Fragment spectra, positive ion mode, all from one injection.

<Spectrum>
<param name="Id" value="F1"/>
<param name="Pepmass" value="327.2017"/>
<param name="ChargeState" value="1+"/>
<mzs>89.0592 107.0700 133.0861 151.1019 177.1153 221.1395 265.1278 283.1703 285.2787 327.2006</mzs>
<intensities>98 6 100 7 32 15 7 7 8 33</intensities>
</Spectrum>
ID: [M+H]+ of C14H30O8: heptaethylene glycol, OCCOCCOCCOCCOCCOCCOCCO, or an isomer much like it. Class: Organooxygen compounds. tR 39 s.
Ranked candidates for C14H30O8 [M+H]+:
heptaethylene glycol, OCCOCCOCCOCCOCCOCCOCCO 0.47
other 0.53
Assigned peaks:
m/z 265.1278 C11H21O7+ (loss of C3H10O)
m/z 221.1395 C10H21O5+
m/z 133.0861 C6H13O3+
m/z 107.0700 C4H11O3+
m/z 89.0592 C4H9O2+

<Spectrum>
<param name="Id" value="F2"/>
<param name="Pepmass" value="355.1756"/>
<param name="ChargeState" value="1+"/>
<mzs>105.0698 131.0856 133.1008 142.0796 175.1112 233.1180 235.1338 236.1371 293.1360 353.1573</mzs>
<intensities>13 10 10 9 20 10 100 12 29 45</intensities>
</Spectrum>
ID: C18H27O7+; most likely C18H26O7 as [M+H]+. No structure assigned. tR 178 s.
Ranked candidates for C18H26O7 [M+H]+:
CC(=O)OCC(OC(C)=O)C(OC(C)=O)C1CC(C)=C(C)CC1C=O 0.19
other 0.81
Assigned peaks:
m/z 235.1338 C14H19O3+
m/z 233.1180 C14H17O3+
m/z 175.1112 C12H15O+
m/z 133.1008 C10H13+
m/z 131.0856 C10H11+
m/z 105.0698 C8H9+

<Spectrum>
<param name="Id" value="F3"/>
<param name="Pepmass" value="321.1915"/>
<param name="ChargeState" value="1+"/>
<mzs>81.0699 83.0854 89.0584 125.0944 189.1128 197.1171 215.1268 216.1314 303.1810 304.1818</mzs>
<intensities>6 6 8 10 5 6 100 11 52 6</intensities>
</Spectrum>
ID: C15H29O7+; most likely C15H28O7 as [M+H]+. No structure assigned. tR 161 s.
Ranked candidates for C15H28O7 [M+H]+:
O=C(O)CCCCCCCC(=O)OCCOCCOCCO (in silico) 0.20
O=C(CCCCCCCC(=O)OCCOCCO)OCCO (in silico) 0.03
other 0.77
Assigned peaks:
m/z 303.1810 C15H27O6+ (loss of H2O)
m/z 215.1268 C11H19O4+
m/z 189.1128 C9H17O4+
m/z 83.0854 C6H11+
m/z 81.0699 C6H9+

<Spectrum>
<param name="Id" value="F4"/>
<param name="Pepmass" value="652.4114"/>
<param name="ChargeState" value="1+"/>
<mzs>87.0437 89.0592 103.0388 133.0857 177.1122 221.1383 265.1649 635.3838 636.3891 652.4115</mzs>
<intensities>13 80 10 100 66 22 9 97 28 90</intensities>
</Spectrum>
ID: C28H58O15, [M+NH4]+: HO-PEG14-OH or an isomer (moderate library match). C(COCCOCCOCCOCCOCCOCCOCCOCCOCCOCCO)OCCOCCOCCO. tR 148 s.
Assigned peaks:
m/z 652.4115 C28H62NO15+ (precursor)
m/z 221.1383 C10H21O5+
m/z 177.1122 C8H17O4+
m/z 133.0857 C6H13O3+
m/z 89.0592 C4H9O2+
m/z 87.0437 C4H7O2+

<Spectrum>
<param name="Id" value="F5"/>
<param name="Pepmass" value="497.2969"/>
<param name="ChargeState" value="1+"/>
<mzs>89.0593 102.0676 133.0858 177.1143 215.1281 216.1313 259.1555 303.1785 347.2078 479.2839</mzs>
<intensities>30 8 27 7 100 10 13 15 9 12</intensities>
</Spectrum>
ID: C23H45O11+; most likely C23H44O11 as [M+H]+. No structure assigned. tR 169 s.
Ranked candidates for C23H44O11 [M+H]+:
O=C(O)CCCCCCCC(=O)OCCOCCOCCOCCOCCOCCOCCO (in silico) 0.17
other 0.83
Assigned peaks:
m/z 479.2839 C23H43O10+ (loss of H2O)
m/z 347.2078 C17H31O7+
m/z 303.1785 C15H27O6+
m/z 259.1555 C13H23O5+
m/z 215.1281 C11H19O4+
m/z 133.0858 C6H13O3+
m/z 89.0593 C4H9O2+

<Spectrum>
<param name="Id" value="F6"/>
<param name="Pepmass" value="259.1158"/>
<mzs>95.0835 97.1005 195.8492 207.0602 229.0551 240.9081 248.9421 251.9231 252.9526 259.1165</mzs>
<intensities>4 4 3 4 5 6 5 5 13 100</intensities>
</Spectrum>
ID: Unassigned. tR 92 s.

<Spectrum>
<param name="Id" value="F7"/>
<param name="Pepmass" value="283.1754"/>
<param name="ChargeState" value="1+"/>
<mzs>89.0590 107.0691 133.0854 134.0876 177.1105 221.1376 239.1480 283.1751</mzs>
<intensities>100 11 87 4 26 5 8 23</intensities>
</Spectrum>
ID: Hexaethylene glycol, C12H26O7, [M+H]+, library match (level 2). SMILES O(CCOCCO)CCOCCOCCOCCO. tR 35 s.
Assigned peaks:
m/z 283.1751 C12H27O7+ (precursor)
m/z 239.1480 C10H23O6+ (loss of C2H4O)
m/z 133.0854 C6H13O3+ (*CCOCCOCCO)
m/z 89.0590 C4H9O2+ (*CCOCCO)

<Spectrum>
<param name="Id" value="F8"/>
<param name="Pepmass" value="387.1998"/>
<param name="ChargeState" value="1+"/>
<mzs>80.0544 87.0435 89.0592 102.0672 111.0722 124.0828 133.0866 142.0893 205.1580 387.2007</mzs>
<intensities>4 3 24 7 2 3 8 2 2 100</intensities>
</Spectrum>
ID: C17H32NaO8+; most likely C17H32O8 as [M+Na]+. No structure assigned. Another ion of the same compound would help confirm this. tR 163 s.
Assigned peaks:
m/z 387.2007 C17H32NaO8+ (precursor)
m/z 205.1580 C14H21O+
m/z 133.0866 C6H13O3+
m/z 89.0592 C4H9O2+
m/z 87.0435 C4H7O2+

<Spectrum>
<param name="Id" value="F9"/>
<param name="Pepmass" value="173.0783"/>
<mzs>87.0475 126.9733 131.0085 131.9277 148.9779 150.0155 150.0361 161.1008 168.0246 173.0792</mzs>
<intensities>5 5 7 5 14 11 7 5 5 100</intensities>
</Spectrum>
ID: No annotation. tR 54 s.

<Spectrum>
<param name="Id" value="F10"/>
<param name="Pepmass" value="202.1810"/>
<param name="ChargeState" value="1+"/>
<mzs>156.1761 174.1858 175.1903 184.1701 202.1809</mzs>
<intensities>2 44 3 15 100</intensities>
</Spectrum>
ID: C11H24NO2+; most likely C11H23NO2 as [M+H]+. No structure assigned. tR 188 s.
Ranked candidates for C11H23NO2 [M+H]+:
CCCCCCCCN(C=O)CCO (in silico) 0.18
other 0.82
Assigned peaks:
m/z 202.1809 C11H24NO2+ (precursor)
m/z 184.1701 C11H22NO+ (loss of H2O)
m/z 174.1858 C10H24NO+ (loss of CO)

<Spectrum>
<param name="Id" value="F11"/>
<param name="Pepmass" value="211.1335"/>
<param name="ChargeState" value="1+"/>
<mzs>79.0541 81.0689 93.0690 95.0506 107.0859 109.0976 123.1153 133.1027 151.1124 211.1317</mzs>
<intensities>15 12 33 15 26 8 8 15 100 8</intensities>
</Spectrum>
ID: The ion is C12H19O3+. tR 176 s.
Assigned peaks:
m/z 211.1317 C12H19O3+ (precursor)
m/z 151.1124 C10H15O+ (loss of C2H4O2)
m/z 107.0859 C8H11+
m/z 93.0690 C7H9+
m/z 81.0689 C6H9+
m/z 79.0541 C6H7+

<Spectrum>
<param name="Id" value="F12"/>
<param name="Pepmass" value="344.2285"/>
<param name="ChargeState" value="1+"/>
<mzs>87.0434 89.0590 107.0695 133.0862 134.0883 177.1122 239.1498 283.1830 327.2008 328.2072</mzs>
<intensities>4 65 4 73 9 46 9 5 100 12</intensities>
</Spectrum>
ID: [M+NH4]+ of C14H30O8: heptaethylene glycol, OCCOCCOCCOCCOCCOCCOCCO, or an isomer much like it. tR 41 s.
Ranked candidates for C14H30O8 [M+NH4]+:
heptaethylene glycol, OCCOCCOCCOCCOCCOCCOCCO 0.46
other 0.54
Assigned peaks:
m/z 327.2008 C14H31O8+ (loss of NH3)
m/z 239.1498 C10H23O6+
m/z 177.1122 C8H17O4+
m/z 133.0862 C6H13O3+
m/z 107.0695 C4H11O3+
m/z 89.0590 C4H9O2+
m/z 87.0434 C4H7O2+

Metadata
Acquired on: maXis
Study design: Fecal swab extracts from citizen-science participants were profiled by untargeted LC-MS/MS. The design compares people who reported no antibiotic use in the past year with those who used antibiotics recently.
Method: RP C18 LC-MS/MS positive, maXis qTOF
Run type: blank
Dataset: AMG 500 antibiotics 09222016
